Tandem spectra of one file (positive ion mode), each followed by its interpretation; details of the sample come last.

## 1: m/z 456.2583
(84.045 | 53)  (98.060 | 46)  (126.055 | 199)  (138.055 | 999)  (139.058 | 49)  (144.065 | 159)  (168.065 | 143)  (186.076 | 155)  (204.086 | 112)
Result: Ion formula C23H38NO8+; adduct and structure open. Likely class: Organooxygen compounds. (p = 0.99). It comes off at 8.3 min.
Annotated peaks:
84.045 C4H6NO+
98.060 C5H8NO+
126.055 C6H8NO2+
138.055 C7H8NO2+
144.065 C6H10NO3+
168.065 C8H10NO3+
186.076 C8H12NO4+
204.086 C8H14NO5+

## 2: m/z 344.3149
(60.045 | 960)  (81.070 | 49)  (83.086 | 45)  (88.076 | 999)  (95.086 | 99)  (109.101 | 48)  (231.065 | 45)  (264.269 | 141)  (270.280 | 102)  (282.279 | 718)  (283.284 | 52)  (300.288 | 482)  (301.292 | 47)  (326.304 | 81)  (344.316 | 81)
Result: Ion formula C20H42NO3+; adduct and structure open. (p = 0.98). It comes off at 8.3 min.
Annotated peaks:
60.045 C2H6NO+
81.070 C6H9+
83.086 C6H11+
88.076 C4H10NO+
95.086 C7H11+
109.101 C8H13+
264.269 C18H34N+
270.280 C17H36NO+
282.279 C18H36NO+
300.288 C18H38NO2+
344.316 C20H42NO3+ precursor
Candidates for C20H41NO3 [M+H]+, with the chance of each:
4-(hydroxymethyl)-2-methyl-6-tetradecyl-1,3-oxazinan-5-ol, CCCCCCCCCCCCCCC1OC(C)NC(CO)C1O 39%
something else 61%

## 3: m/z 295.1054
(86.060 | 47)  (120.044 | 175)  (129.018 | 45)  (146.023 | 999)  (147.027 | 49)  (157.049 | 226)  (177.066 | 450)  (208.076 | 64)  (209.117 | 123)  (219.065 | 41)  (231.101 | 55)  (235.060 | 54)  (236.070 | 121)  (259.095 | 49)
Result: C17H14N2O3, [M+H]+: cyclopenin or an isomer (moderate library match). CN1C(=O)c2ccccc2NC(=O)C12OC2c1ccccc1. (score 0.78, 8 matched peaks). It comes off at 8.4 min.
Annotated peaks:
120.044 C7H6NO+
177.066 C9H9N2O2+
208.076 C14H10NO+
236.070 C15H10NO2+

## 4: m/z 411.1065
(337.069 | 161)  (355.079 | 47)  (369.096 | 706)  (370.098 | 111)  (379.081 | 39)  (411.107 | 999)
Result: Likely formula C22H18O8 ([M+H]+, ion C22H19O8+). Likely class: Coumarins and derivatives. (p = 0.97). It comes off at 8.4 min.
Annotated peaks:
337.069 C19H13O6+
369.096 C20H17O7+
379.081 C21H15O7+
411.107 C22H19O8+ precursor
Candidates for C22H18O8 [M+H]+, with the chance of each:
Orlandin, COc1cc(=O)oc2c(-c3c(O)cc(C)c4c(OC)cc(=O)oc34)c(O)cc(C)c12 17%
COc1cc(C)c2c(O)cc(=O)oc2c1-c1c(OC)cc(C)c2c(O)cc(=O)oc12 9%
COc1cc(C)c2c(OC)cc(=O)oc2c1-c1c(O)cc(C)c2c(O)cc(=O)oc12 (in silico) 4%
something else 70%

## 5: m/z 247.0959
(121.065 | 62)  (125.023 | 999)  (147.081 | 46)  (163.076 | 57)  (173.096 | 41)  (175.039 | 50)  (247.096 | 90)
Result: Likely formula C14H14O4 ([M+H]+, ion C14H15O4+). (p = 0.93). It comes off at 8.4 min.
Annotated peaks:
121.065 C8H9O+
125.023 C6H5O3+
147.081 C10H11O+
163.076 C10H11O2+
173.096 C12H13O+
175.039 C10H7O3+
247.096 C14H15O4+ precursor
Candidates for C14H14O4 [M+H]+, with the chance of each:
aspergillusol, COc1cc(C(O)Cc2ccccc2)oc(=O)c1 40%
something else 60%

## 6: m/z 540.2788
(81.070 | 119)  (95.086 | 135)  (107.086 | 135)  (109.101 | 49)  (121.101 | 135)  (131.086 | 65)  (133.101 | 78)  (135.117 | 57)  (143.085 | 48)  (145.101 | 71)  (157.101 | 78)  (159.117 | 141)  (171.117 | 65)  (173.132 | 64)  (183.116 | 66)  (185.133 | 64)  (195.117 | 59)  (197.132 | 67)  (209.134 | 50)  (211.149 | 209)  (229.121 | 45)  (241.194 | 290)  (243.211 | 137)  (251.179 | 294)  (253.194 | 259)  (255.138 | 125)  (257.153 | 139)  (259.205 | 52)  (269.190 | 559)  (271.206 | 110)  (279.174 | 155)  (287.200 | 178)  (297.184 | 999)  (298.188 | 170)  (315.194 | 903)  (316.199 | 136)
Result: Likely formula C27H38O10 ([M+NH4]+, ion C27H42NO10+). (p = 0.95). It comes off at 8.4 min.
Annotated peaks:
81.070 C6H9+
95.086 C7H11+
107.086 C8H11+
109.101 C8H13+
121.101 C9H13+
131.086 C10H11+
133.101 C10H13+
135.117 C10H15+
143.085 C11H11+
145.101 C11H13+
157.101 C12H13+
159.117 C12H15+
171.117 C13H15+
173.132 C13H17+
183.116 C14H15+
185.133 C14H17+
195.117 C15H15+
197.132 C15H17+
211.149 C16H19+
229.121 C15H17O2+
241.194 C18H25+
243.211 C18H27+
251.179 C19H23+
253.194 C19H25+
255.138 C17H19O2+
257.153 C17H21O2+
259.205 C18H27O+
269.190 C19H25O+
271.206 C19H27O+
279.174 C20H23O+
287.200 C19H27O2+
297.184 C20H25O2+
315.194 C20H27O3+

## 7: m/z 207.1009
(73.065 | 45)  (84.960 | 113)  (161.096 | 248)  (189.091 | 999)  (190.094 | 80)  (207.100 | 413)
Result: Likely formula C12H14O3 ([M+H]+, ion C12H15O3+). (p = 0.94). It comes off at 8.4 min.
Annotated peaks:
73.065 C4H9O+
161.096 C11H13O+
189.091 C12H13O2+
207.100 C12H15O3+ precursor
Candidates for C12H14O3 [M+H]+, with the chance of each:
Cc1cc(C)c2c(c1O)C(=O)OC(C)C2 15%
8-methoxy-3,5-dimethyl-3,4-dihydroisochromen-1-one, COc1ccc(C)c2c1C(=O)OC(C)C2 4%
something else 81%

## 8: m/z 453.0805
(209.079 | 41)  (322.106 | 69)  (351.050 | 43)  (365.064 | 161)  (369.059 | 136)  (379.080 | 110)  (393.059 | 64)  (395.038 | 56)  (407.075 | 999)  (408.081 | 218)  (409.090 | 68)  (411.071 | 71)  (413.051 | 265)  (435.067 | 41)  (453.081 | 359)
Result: Likely formula C23H16O10 ([M+H]+, ion C23H17O10+). (p = 0.92). It comes off at 8.4 min.
Annotated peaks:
351.050 C19H11O7+
365.064 C20H13O7+
369.059 C19H13O8+
379.080 C21H15O7+
393.059 C21H13O8+
407.075 C22H15O8+
409.090 C22H17O8+
411.071 C21H15O9+
413.051 C20H13O10+
453.081 C23H17O10+ precursor

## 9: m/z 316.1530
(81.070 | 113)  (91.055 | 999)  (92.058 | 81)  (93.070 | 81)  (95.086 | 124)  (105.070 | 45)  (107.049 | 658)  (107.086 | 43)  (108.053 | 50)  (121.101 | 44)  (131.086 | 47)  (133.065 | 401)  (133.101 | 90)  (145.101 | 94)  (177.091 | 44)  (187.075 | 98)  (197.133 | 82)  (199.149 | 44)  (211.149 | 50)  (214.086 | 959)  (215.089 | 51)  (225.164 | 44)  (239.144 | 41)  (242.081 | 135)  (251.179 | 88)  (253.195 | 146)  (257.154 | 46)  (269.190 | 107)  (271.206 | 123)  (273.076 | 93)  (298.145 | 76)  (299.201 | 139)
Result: Ion formula C18H22NO4+; adduct and structure open. (p = 1.00). It comes off at 8.4 min.
Annotated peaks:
81.070 C6H9+
91.055 C7H7+
93.070 C7H9+
95.086 C7H11+
105.070 C8H9+
107.049 C7H7O+
107.086 C8H11+
121.101 C9H13+
131.086 C10H11+
133.065 C9H9O+
133.101 C10H13+
145.101 C11H13+
177.091 C11H13O2+
187.075 C12H11O2+
197.133 C15H17+
199.149 C15H19+
211.149 C16H19+
214.086 C13H12NO2+
225.164 C17H21+
239.144 C17H19O+
242.081 C14H12NO3+
257.154 C17H21O2+
298.145 C18H20NO3+

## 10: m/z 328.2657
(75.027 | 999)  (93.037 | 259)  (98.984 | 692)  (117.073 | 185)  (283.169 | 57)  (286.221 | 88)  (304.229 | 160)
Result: No confident match or formula. It comes off at 8.5 min.

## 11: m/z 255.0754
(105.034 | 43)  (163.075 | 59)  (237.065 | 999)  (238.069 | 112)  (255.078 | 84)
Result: Best ion formula, uncertain: C14H11N2O3+. (p = 0.80). It comes off at 8.5 min.
Annotated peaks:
105.034 C7H5O+
237.065 C14H9N2O2+
255.078 C14H11N2O3+ precursor

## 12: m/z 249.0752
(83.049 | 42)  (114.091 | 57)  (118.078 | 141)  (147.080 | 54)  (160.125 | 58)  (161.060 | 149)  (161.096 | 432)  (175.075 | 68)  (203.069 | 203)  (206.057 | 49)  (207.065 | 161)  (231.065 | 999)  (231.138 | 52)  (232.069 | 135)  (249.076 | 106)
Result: Ion formula C13H13O5+; adduct and structure open. (p = 1.00). It comes off at 8.5 min.
Annotated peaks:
83.049 C5H7O+
118.078 C9H10+•
147.080 C10H11O+
161.060 C10H9O2+
161.096 C11H13O+
175.075 C11H11O2+
207.065 C11H11O4+
231.065 C13H11O4+
249.076 C13H13O5+ precursor

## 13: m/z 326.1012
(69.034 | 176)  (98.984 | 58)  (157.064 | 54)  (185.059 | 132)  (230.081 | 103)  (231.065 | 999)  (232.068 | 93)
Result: Best ion formula, uncertain: C18H16NO5+. (p = 0.66). It comes off at 8.6 min.
Annotated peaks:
69.034 C4H5O+
157.064 C11H9O+
185.059 C12H9O2+
230.081 C13H12NO3+
231.065 C13H11O4+
Candidates, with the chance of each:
Pestalamide A, CC(CC(=O)NC(=O)c1coc(Cc2ccccc2)cc1=O)C(=O)O as [M+H-H2O]+ 12%
O=C1CCC(O)=C1NC(=O)c1coc(Cc2ccccc2)cc1=O as [M+H]+ (in silico) 7%
something else 81%

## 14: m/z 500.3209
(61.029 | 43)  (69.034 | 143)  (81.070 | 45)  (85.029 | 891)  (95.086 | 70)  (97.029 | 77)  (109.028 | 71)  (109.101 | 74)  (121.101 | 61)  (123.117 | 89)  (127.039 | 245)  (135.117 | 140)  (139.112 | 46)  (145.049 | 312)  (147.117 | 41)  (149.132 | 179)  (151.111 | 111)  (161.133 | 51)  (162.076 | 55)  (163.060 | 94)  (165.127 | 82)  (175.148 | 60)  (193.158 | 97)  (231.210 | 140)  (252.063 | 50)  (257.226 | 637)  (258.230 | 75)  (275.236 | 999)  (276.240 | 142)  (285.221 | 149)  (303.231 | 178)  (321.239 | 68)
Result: Likely formula C26H42O8 ([M+NH4]+, ion C26H46NO8+). Likely class: Prenol lipids. (p = 0.99). It comes off at 8.6 min.
Annotated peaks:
61.029 C2H5O2+
69.034 C4H5O+
81.070 C6H9+
85.029 C4H5O2+
95.086 C7H11+
97.029 C5H5O2+
109.028 C6H5O2+
109.101 C8H13+
121.101 C9H13+
123.117 C9H15+
127.039 C6H7O3+
135.117 C10H15+
139.112 C9H15O+
145.049 C6H9O4+
147.117 C11H15+
149.132 C11H17+
151.111 C10H15O+
161.133 C12H17+
162.076 C6H12NO4+
163.060 C6H11O5+
165.127 C11H17O+
175.148 C13H19+
193.158 C13H21O+
231.210 C17H27+
257.226 C19H29+
275.236 C19H31O+
303.231 C20H31O2+

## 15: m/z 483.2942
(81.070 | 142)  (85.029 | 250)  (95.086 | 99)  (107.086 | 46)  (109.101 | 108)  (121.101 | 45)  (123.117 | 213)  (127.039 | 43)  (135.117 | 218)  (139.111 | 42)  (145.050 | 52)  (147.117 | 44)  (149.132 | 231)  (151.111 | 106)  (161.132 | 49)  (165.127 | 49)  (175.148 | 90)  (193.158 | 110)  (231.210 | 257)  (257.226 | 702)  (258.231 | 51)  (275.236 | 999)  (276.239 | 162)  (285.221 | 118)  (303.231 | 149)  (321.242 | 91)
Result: Ion formula C26H43O8+; adduct and structure open. Another ion of the same compound would help confirm this. (p = 0.95). It comes off at 8.6 min.
Annotated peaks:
81.070 C6H9+
85.029 C4H5O2+
95.086 C7H11+
107.086 C8H11+
109.101 C8H13+
121.101 C9H13+
123.117 C9H15+
127.039 C6H7O3+
135.117 C10H15+
139.111 C9H15O+
145.050 C6H9O4+
147.117 C11H15+
149.132 C11H17+
151.111 C10H15O+
161.132 C12H17+
165.127 C11H17O+
175.148 C13H19+
193.158 C13H21O+
231.210 C17H27+
257.226 C19H29+
275.236 C19H31O+
285.221 C20H29O+
303.231 C20H31O2+
321.242 C20H33O3+

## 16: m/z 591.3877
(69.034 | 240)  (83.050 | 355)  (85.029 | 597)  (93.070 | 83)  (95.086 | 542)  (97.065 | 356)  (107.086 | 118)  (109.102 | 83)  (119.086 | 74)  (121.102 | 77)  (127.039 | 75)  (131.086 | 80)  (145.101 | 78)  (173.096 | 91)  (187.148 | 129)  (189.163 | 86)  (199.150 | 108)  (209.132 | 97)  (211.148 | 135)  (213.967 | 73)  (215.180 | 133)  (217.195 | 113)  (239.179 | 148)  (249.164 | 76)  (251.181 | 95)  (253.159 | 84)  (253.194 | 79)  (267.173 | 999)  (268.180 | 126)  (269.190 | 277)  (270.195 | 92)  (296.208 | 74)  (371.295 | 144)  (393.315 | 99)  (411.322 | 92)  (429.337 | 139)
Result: Ion formula C34H55O8+; adduct and structure open. (p = 0.99). It comes off at 8.6 min.
Annotated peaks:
69.034 C4H5O+
83.050 C5H7O+
85.029 C4H5O2+
93.070 C7H9+
95.086 C7H11+
97.065 C6H9O+
107.086 C8H11+
109.102 C8H13+
119.086 C9H11+
121.102 C9H13+
127.039 C6H7O3+
131.086 C10H11+
145.101 C11H13+
173.096 C12H13O+
187.148 C14H19+
209.132 C16H17+
211.148 C16H19+
215.180 C16H23+
217.195 C16H25+
239.179 C18H23+
249.164 C19H21+
253.159 C18H21O+
267.173 C19H23O+
269.190 C19H25O+
371.295 C25H39O2+
393.315 C28H41O+
429.337 C28H45O3+

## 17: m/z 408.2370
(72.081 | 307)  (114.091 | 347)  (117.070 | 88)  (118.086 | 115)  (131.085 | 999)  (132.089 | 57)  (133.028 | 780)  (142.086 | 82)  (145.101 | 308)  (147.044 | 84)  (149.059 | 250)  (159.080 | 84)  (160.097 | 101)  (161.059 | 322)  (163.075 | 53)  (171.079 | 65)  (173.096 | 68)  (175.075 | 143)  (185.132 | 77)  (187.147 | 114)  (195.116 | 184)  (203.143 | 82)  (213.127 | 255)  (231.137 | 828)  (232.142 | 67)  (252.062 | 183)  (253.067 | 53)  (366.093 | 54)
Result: C22H33NO6, seen as [M+H]+. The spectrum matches Berkedrimane B, C1(OC(=O)C(NC(C)=O)C(C)C)CCC(C)(C)C2CC=C3C(=O)OCC3(O)C12C (MSI level 2). It comes off at 8.6 min.
Annotated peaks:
72.081 C4H10N+ valine immonium
114.091 C6H12NO+ (piece *C(NC(C)=O)C(C)C)
117.070 C9H9+
118.086 C5H12NO2+
131.085 C10H11+
133.028 C8H5O2+
142.086 C7H12NO2+ (piece *C(=O)C(NC(C)=O)C(C)C)
145.101 C11H13+
147.044 C9H7O2+
149.059 C9H9O2+
159.080 C11H11O+
160.097 C7H14NO3+ (piece *OC(=O)C(NC(C)=O)C(C)C)
161.059 C10H9O2+
163.075 C10H11O2+
171.079 C12H11O+
173.096 C12H13O+
175.075 C11H11O2+
185.132 C14H17+
195.116 C15H15+
203.143 C14H19O+
213.127 C15H17O+
231.137 C15H19O2+

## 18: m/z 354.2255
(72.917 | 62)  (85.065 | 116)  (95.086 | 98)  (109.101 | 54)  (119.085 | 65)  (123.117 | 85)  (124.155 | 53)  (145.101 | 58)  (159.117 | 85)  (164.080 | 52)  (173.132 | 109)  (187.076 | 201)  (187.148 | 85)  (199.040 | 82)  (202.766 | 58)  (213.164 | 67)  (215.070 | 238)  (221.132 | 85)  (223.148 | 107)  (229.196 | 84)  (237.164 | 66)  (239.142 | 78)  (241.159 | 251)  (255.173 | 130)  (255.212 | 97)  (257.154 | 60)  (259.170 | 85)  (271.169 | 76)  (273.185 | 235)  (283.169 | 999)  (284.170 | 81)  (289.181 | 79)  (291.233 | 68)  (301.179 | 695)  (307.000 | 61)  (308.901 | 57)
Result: Likely formula C19H28O5 ([M+NH4]+, ion C19H32NO5+). (p = 0.98). It comes off at 8.7 min.
Annotated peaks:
85.065 C5H9O+
95.086 C7H11+
109.101 C8H13+
119.085 C9H11+
123.117 C9H15+
145.101 C11H13+
159.117 C12H15+
173.132 C13H17+
187.076 C12H11O2+
187.148 C14H19+
213.164 C16H21+
221.132 C17H17+
223.148 C17H19+
229.196 C17H25+
237.164 C18H21+
239.142 C17H19O+
241.159 C17H21O+
255.173 C18H23O+
257.154 C17H21O2+
259.170 C17H23O2+
271.169 C18H23O2+
273.185 C18H25O2+
283.169 C19H23O2+
289.181 C18H25O3+
301.179 C19H25O3+
Candidates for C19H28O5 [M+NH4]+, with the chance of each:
2,3-Seco-5-androstan-17-one-2,3-dicarboxylic acid, CC12CCC3C(CCC(CC(=O)O)C3(C)CC(=O)O)C1CCC2=O 10%
something else 90%

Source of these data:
The study covers: Bacteria, Fungi
MS platform: Q Exactive Plus
Study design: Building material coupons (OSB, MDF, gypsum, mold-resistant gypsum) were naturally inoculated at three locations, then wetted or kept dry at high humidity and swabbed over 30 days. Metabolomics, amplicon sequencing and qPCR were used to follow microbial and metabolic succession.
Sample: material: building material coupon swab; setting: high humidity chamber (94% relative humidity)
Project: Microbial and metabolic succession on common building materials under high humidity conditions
